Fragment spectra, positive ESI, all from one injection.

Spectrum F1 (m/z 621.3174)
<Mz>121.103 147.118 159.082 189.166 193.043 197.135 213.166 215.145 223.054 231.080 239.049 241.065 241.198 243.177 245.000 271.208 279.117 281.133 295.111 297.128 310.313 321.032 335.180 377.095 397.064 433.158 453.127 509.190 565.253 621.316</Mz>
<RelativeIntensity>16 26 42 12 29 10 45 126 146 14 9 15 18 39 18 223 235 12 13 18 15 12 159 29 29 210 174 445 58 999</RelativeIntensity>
Ion C33H51O7P2+, likely [M+H]+ of C33H50O7P2; structure open. (p = 0.96). Retention time: 3767 s.
Candidates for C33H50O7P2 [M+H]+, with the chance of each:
  0.30 CC(C)(C)c1ccc(OP2OCC3(CO2)COP(=O)(Oc2ccc(C(C)(C)C)cc2C(C)(C)C)OC3)c(C(C)(C)C)c1
  0.04 CC(C)(C)c1ccc(OP2(=O)OCC3(CO2)COP(=O)(c2ccc(C(C)(C)C)cc2C(C)(C)C)OC3)c(C(C)(C)C)c1 (in silico)
  0.66 something else
Peak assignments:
  147.118: C11H15+
  159.082: C11H11O+
  213.166: C16H21+
  215.145: C15H19O+
  223.054: C11H12O3P+
  241.198: C18H25+
  243.177: C17H23O+
  245.000: C5H11O7P2+
  271.208: C19H27O+
  297.128: C15H22O4P+
  377.095: C15H23O7P2+
  397.064: C17H19O7P2+
  433.158: C19H31O7P2+
  453.127: C21H27O7P2+
  509.190: C25H35O7P2+
  565.253: C29H43O7P2+ loss of C4H8
  621.316: C33H51O7P2+ precursor

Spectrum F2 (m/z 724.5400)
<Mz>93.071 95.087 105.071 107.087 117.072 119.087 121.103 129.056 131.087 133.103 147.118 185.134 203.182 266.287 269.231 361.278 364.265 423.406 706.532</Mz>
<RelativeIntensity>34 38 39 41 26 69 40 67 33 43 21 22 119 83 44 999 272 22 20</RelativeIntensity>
Ion formula C41H75NO7P+; adduct and structure open. (p = 1.00). Retention time: 3852 s.
Peak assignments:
  107.087: C8H11+
  119.087: C9H11+
  121.103: C9H13+
  129.056: C6H9O3+
  133.103: C10H13+
  203.182: C15H23+
  266.287: C18H36N+
  269.231: C20H29+
  361.278: C23H37O3+

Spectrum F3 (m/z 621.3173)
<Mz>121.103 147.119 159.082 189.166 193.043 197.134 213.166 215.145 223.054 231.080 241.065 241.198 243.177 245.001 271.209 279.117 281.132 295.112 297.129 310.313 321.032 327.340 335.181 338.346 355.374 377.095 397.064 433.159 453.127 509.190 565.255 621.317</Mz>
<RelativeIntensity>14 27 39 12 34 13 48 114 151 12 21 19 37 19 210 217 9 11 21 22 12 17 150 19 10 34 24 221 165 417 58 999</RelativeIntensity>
Ion C33H51O7P2+, likely [M+H]+ of C33H50O7P2; structure open. (p = 0.96). Retention time: 3829 s.
Candidates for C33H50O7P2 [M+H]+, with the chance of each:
  0.30 CC(C)(C)c1ccc(OP2OCC3(CO2)COP(=O)(Oc2ccc(C(C)(C)C)cc2C(C)(C)C)OC3)c(C(C)(C)C)c1
  0.04 CC(C)(C)c1ccc(OP2(=O)OCC3(CO2)COP(=O)(c2ccc(C(C)(C)C)cc2C(C)(C)C)OC3)c(C(C)(C)C)c1 (in silico)
  0.66 something else
Peak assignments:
  147.119: C11H15+
  159.082: C11H11O+
  213.166: C16H21+
  215.145: C15H19O+
  223.054: C11H12O3P+
  241.065: C11H14O4P+
  241.198: C18H25+
  243.177: C17H23O+
  245.001: C5H11O7P2+
  271.209: C19H27O+
  279.117: C15H20O3P+
  377.095: C15H23O7P2+
  397.064: C17H19O7P2+
  433.159: C19H31O7P2+
  453.127: C21H27O7P2+
  509.190: C25H35O7P2+
  565.255: C29H43O7P2+ loss of C4H8
  621.317: C33H51O7P2+ precursor

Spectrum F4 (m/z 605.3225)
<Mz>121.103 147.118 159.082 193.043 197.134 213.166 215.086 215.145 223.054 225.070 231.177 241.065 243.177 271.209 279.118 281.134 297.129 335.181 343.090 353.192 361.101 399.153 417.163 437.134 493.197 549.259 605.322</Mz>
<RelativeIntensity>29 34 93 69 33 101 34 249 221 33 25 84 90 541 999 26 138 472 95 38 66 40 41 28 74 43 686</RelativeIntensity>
Bis (2,4-di-tert-butylphenyl) pentaerythritol diphosphite, CC(C)(C)c1ccc(OP2OCC3(CO2)COP(Oc2ccc(C(C)(C)C)cc2C(C)(C)C)OC3)c(C(C)(C)C)c1 or a close isomer (C33H50O6P2, [M+H]+). (p = 0.91). Retention time: 3891 s.
Candidates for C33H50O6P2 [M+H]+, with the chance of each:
  0.41 Bis (2,4-di-tert-butylphenyl) pentaerythritol diphosphite, CC(C)(C)c1ccc(OP2OCC3(CO2)COP(Oc2ccc(C(C)(C)C)cc2C(C)(C)C)OC3)c(C(C)(C)C)c1
  0.59 something else
Peak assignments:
  159.082: C11H11O+
  213.166: C16H21+
  215.145: C15H19O+
  223.054: C11H12O3P+
  243.177: C17H23O+
  271.209: C19H27O+
  279.118: C15H20O3P+
  335.181: C19H28O3P+
  343.090: C15H21O5P2+
  361.101: C15H23O6P2+
  399.153: C19H29O5P2+
  417.163: C19H31O6P2+
  493.197: C25H35O6P2+
  549.259: C29H43O6P2+ loss of C4H8
  605.322: C33H51O6P2+ precursor

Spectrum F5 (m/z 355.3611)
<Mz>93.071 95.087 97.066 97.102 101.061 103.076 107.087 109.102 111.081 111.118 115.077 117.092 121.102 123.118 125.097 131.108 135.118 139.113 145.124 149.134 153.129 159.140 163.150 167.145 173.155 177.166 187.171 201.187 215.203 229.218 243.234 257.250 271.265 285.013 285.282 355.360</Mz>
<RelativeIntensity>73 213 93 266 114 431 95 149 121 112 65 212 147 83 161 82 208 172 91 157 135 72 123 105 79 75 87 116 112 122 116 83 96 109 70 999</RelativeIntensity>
Ion formula C23H47O2+; adduct and structure open. (p = 0.99). Retention time: 3843 s.
Peak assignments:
  93.071: C7H9+
  95.087: C7H11+
  97.066: C6H9O+
  97.102: C7H13+
  101.061: C5H9O2+
  103.076: C5H11O2+
  107.087: C8H11+
  109.102: C8H13+
  111.081: C7H11O+
  111.118: C8H15+
  115.077: C6H11O2+
  117.092: C6H13O2+
  121.102: C9H13+
  123.118: C9H15+
  125.097: C8H13O+
  131.108: C7H15O2+
  135.118: C10H15+
  139.113: C9H15O+
  145.124: C8H17O2+
  149.134: C11H17+
  153.129: C10H17O+
  159.140: C9H19O2+
  163.150: C12H19+
  167.145: C11H19O+
  173.155: C10H21O2+
  177.166: C13H21+
  187.171: C11H23O2+
  201.187: C12H25O2+
  215.203: C13H27O2+
  229.218: C14H29O2+
  243.234: C15H31O2+
  257.250: C16H33O2+ loss of C7H14
  271.265: C17H35O2+ loss of C6H12
  285.282: C18H37O2+ loss of C5H10
  355.360: C23H47O2+ precursor

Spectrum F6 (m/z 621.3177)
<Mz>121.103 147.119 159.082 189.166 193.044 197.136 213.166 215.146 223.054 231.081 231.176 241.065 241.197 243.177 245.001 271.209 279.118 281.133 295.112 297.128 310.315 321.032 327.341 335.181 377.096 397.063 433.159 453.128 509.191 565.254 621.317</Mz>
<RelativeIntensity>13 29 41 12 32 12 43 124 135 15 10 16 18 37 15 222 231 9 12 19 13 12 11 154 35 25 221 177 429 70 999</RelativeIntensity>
Ion C33H51O7P2+, likely [M+H]+ of C33H50O7P2; structure open. (p = 0.96). Retention time: 3706 s.
Candidates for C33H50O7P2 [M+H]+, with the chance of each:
  0.30 CC(C)(C)c1ccc(OP2OCC3(CO2)COP(=O)(Oc2ccc(C(C)(C)C)cc2C(C)(C)C)OC3)c(C(C)(C)C)c1
  0.04 CC(C)(C)c1ccc(OP2(=O)OCC3(CO2)COP(=O)(c2ccc(C(C)(C)C)cc2C(C)(C)C)OC3)c(C(C)(C)C)c1 (in silico)
  0.66 something else
Peak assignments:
  147.119: C11H15+
  159.082: C11H11O+
  213.166: C16H21+
  215.146: C15H19O+
  223.054: C11H12O3P+
  241.197: C18H25+
  243.177: C17H23O+
  271.209: C19H27O+
  279.118: C15H20O3P+
  297.128: C15H22O4P+
  377.096: C15H23O7P2+
  397.063: C17H19O7P2+
  433.159: C19H31O7P2+
  453.128: C21H27O7P2+
  509.191: C25H35O7P2+
  565.254: C29H43O7P2+ loss of C4H8
  621.317: C33H51O7P2+ precursor

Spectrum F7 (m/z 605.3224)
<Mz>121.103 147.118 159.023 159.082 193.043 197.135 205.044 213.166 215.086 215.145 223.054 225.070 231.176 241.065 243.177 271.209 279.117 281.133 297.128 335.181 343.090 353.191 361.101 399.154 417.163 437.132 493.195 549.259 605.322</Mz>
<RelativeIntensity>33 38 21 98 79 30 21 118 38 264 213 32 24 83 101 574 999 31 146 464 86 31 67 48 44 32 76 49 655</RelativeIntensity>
Bis (2,4-di-tert-butylphenyl) pentaerythritol diphosphite, CC(C)(C)c1ccc(OP2OCC3(CO2)COP(Oc2ccc(C(C)(C)C)cc2C(C)(C)C)OC3)c(C(C)(C)C)c1 or a close isomer (C33H50O6P2, [M+H]+). (p = 0.91). Retention time: 3825 s.
Candidates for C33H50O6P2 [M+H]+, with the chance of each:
  0.41 Bis (2,4-di-tert-butylphenyl) pentaerythritol diphosphite, CC(C)(C)c1ccc(OP2OCC3(CO2)COP(Oc2ccc(C(C)(C)C)cc2C(C)(C)C)OC3)c(C(C)(C)C)c1
  0.59 something else
Peak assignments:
  159.082: C11H11O+
  213.166: C16H21+
  215.145: C15H19O+
  223.054: C11H12O3P+
  243.177: C17H23O+
  271.209: C19H27O+
  279.117: C15H20O3P+
  343.090: C15H21O5P2+
  361.101: C15H23O6P2+
  399.154: C19H29O5P2+
  417.163: C19H31O6P2+
  493.195: C25H35O6P2+
  549.259: C29H43O6P2+ loss of C4H8
  605.322: C33H51O6P2+ precursor

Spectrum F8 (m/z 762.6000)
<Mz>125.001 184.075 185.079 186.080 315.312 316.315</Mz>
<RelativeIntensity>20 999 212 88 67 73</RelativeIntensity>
Ion C42H85NO8P+, likely [M+H]+ of C42H84NO8P; structure open. Class: Glycerophospholipids. (p = 0.99). Retention time: 3917 s.
Peak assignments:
  184.075: C5H15NO4P+

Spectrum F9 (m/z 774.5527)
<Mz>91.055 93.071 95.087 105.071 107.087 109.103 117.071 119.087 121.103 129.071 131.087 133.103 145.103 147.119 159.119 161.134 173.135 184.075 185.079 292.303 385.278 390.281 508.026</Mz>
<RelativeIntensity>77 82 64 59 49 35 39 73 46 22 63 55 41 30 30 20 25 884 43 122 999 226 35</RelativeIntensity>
Ion formula C45H77NO7P+; adduct and structure open. (p = 0.99). Retention time: 3791 s.
Peak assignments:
  91.055: C7H7+
  93.071: C7H9+
  95.087: C7H11+
  105.071: C8H9+
  107.087: C8H11+
  119.087: C9H11+
  121.103: C9H13+
  131.087: C10H11+
  133.103: C10H13+
  145.103: C11H13+
  184.075: C5H15NO4P+
  292.303: C20H38N+

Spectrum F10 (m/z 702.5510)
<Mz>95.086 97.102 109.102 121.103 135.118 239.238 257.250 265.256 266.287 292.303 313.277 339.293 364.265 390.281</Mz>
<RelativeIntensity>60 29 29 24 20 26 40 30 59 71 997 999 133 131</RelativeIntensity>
Ion formula C39H77NO7P+; adduct and structure open. Class: Glycerophospholipids. (p = 0.99). Retention time: 3920 s.
Peak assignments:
  95.086: C7H11+
  257.250: C16H33O2+
  266.287: C18H36N+
  292.303: C20H38N+
  313.277: C19H37O3+
  339.293: C21H39O3+
  364.265: C18H39NO4P+
  390.281: C20H41NO4P+

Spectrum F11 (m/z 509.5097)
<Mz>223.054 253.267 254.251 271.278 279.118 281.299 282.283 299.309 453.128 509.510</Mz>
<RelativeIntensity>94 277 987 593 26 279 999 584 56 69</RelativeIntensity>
Ion C32H65N2O2+, likely [M+H]+ of C32H64N2O2; structure open. (p = 0.91). Retention time: 3751 s.
Candidates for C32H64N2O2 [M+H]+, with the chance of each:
  0.50 N-[2-(tetradecanoylamino)ethyl]hexadecanamide, CCCCCCCCCCCCCCCC(=O)NCCNC(=O)CCCCCCCCCCCCC
  0.50 something else
Peak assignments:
  253.267: C16H33N2+
  254.251: C16H32NO+
  271.278: C16H35N2O+
  281.299: C18H37N2+
  282.283: C18H36NO+
  299.309: C18H39N2O+
  509.510: C32H65N2O2+ precursor

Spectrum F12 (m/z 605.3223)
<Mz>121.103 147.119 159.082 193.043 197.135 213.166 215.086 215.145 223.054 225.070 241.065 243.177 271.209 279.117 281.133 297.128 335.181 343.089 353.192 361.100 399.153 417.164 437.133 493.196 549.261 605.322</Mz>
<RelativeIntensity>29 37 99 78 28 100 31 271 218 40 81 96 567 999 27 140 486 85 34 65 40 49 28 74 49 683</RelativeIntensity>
Bis (2,4-di-tert-butylphenyl) pentaerythritol diphosphite, CC(C)(C)c1ccc(OP2OCC3(CO2)COP(Oc2ccc(C(C)(C)C)cc2C(C)(C)C)OC3)c(C(C)(C)C)c1 or a close isomer (C33H50O6P2, [M+H]+). (p = 0.91). Retention time: 3762 s.
Candidates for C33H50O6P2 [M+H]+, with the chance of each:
  0.41 Bis (2,4-di-tert-butylphenyl) pentaerythritol diphosphite, CC(C)(C)c1ccc(OP2OCC3(CO2)COP(Oc2ccc(C(C)(C)C)cc2C(C)(C)C)OC3)c(C(C)(C)C)c1
  0.59 something else
Peak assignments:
  159.082: C11H11O+
  213.166: C16H21+
  215.145: C15H19O+
  223.054: C11H12O3P+
  243.177: C17H23O+
  271.209: C19H27O+
  279.117: C15H20O3P+
  343.089: C15H21O5P2+
  361.100: C15H23O6P2+
  417.164: C19H31O6P2+
  493.196: C25H35O6P2+
  549.261: C29H43O6P2+ loss of C4H8
  605.322: C33H51O6P2+ precursor

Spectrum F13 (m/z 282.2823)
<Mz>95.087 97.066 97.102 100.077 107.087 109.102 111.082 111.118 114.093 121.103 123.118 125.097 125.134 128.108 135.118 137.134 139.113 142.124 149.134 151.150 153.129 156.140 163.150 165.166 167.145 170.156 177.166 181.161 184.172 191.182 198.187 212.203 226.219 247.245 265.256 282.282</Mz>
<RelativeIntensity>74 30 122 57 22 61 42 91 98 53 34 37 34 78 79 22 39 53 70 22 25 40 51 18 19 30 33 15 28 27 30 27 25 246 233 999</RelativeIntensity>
Ion formula C18H36NO+; adduct and structure open. (p = 1.00) May be an in-source fragment of F11. Retention time: 3751 s.
Peak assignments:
  95.087: C7H11+
  97.066: C6H9O+
  97.102: C7H13+
  100.077: C5H10NO+
  107.087: C8H11+
  109.102: C8H13+
  111.082: C7H11O+
  111.118: C8H15+
  114.093: C6H12NO+
  121.103: C9H13+
  123.118: C9H15+
  125.097: C8H13O+
  125.134: C9H17+
  128.108: C7H14NO+
  135.118: C10H15+
  137.134: C10H17+
  139.113: C9H15O+
  142.124: C8H16NO+
  149.134: C11H17+
  151.150: C11H19+
  153.129: C10H17O+
  156.140: C9H18NO+
  165.166: C12H21+
  167.145: C11H19O+
  170.156: C10H20NO+
  181.161: C12H21O+
  184.172: C11H22NO+ loss of C7H14
  198.187: C12H24NO+ loss of C6H12
  212.203: C13H26NO+ loss of C5H10
  226.219: C14H28NO+ loss of C4H8
  247.245: C18H31+ loss of H2O + NH3
  265.256: C18H33O+ loss of NH3
  282.282: C18H36NO+ precursor

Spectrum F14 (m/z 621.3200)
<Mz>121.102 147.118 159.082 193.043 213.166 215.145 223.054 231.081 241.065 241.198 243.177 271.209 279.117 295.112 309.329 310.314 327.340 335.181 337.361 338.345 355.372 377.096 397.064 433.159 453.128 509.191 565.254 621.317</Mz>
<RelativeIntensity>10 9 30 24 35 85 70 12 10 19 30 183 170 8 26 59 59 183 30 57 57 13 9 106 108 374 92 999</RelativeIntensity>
Ion C33H51O7P2+, likely [M+H]+ of C33H50O7P2; structure open. Class: Benzene and substituted derivatives. (p = 0.95). Retention time: 3892 s.
Candidates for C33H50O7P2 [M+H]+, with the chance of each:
  0.30 CC(C)(C)c1ccc(OP2OCC3(CO2)COP(=O)(Oc2ccc(C(C)(C)C)cc2C(C)(C)C)OC3)c(C(C)(C)C)c1
  0.04 CC(C)(C)c1ccc(OP2(=O)OCC3(CO2)COP(=O)(c2ccc(C(C)(C)C)cc2C(C)(C)C)OC3)c(C(C)(C)C)c1 (in silico)
  0.66 something else
Peak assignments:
  159.082: C11H11O+
  213.166: C16H21+
  215.145: C15H19O+
  223.054: C11H12O3P+
  241.198: C18H25+
  243.177: C17H23O+
  271.209: C19H27O+
  279.117: C15H20O3P+
  433.159: C19H31O7P2+
  453.128: C21H27O7P2+
  509.191: C25H35O7P2+
  565.254: C29H43O7P2+ loss of C4H8
  621.317: C33H51O7P2+ precursor

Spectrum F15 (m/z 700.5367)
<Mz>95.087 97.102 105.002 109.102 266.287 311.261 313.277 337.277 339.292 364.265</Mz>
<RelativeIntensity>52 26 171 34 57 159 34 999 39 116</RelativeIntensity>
Ion formula C39H75NO7P+; adduct and structure open. (p = 0.99). Retention time: 3835 s.
Peak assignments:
  95.087: C7H11+
  266.287: C18H36N+
  311.261: C19H35O3+
  337.277: C21H37O3+

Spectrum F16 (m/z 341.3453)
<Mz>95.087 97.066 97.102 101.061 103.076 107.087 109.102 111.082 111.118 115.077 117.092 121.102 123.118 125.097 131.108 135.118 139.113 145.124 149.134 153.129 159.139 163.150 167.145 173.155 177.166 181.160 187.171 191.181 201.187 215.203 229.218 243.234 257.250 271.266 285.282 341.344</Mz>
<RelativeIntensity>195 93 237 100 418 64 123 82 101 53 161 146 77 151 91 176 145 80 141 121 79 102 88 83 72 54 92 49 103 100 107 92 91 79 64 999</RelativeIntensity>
Ion C22H45O2+, likely [M+H]+ of C22H44O2; structure open. Class: Fatty Acyls. (p = 0.98). Retention time: 3755 s.
Candidates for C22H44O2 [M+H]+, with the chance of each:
  0.09 Methyl heneicosanoate, CCCCCCCCCCCCCCCCCCCCC(=O)OC
  0.91 something else
Peak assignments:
  95.087: C7H11+
  97.066: C6H9O+
  97.102: C7H13+
  101.061: C5H9O2+
  103.076: C5H11O2+
  107.087: C8H11+
  109.102: C8H13+
  111.082: C7H11O+
  111.118: C8H15+
  115.077: C6H11O2+
  117.092: C6H13O2+
  121.102: C9H13+
  123.118: C9H15+
  125.097: C8H13O+
  131.108: C7H15O2+
  135.118: C10H15+
  139.113: C9H15O+
  145.124: C8H17O2+
  149.134: C11H17+
  153.129: C10H17O+
  159.139: C9H19O2+
  163.150: C12H19+
  167.145: C11H19O+
  173.155: C10H21O2+
  177.166: C13H21+
  181.160: C12H21O+
  187.171: C11H23O2+
  201.187: C12H25O2+
  215.203: C13H27O2+
  229.218: C14H29O2+
  243.234: C15H31O2+ loss of C7H14
  257.250: C16H33O2+ loss of C6H12
  271.266: C17H35O2+ loss of C5H10
  285.282: C18H37O2+ loss of C4H8
  341.344: C22H45O2+ precursor

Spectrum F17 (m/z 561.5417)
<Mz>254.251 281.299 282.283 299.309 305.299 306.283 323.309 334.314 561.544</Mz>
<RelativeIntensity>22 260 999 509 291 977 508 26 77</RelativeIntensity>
Level 4: C36H69N2O2+. Retention time: 3853 s.
Peak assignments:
  281.299: C18H37N2+
  282.283: C18H36NO+
  299.309: C18H39N2O+
  305.299: C20H37N2+
  306.283: C20H36NO+
  323.309: C20H39N2O+
  561.544: C36H69N2O2+ precursor

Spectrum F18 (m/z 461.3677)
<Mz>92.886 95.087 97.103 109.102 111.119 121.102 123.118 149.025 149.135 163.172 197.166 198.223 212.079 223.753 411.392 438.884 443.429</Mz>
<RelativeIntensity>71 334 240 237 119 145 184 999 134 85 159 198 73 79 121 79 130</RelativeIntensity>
Ion formula C29H49O4+; adduct and structure open. (p = 0.94). Retention time: 3807 s.
Peak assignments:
  95.087: C7H11+
  97.103: C7H13+
  109.102: C8H13+
  121.102: C9H13+
  123.118: C9H15+
  149.025: C8H5O3+
  149.135: C11H17+

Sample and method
Species: Mus musculus
MS platform: LTQ Orbitrap Velos
Preparation in this study: Lipid extraction from about 2x10^5 dendritic cells; LC-MS in positive ion mode on an LTQ Orbitrap Velos.
Treatment: mock inoculum
Material: dendritic cells
Time: 4 h
Method: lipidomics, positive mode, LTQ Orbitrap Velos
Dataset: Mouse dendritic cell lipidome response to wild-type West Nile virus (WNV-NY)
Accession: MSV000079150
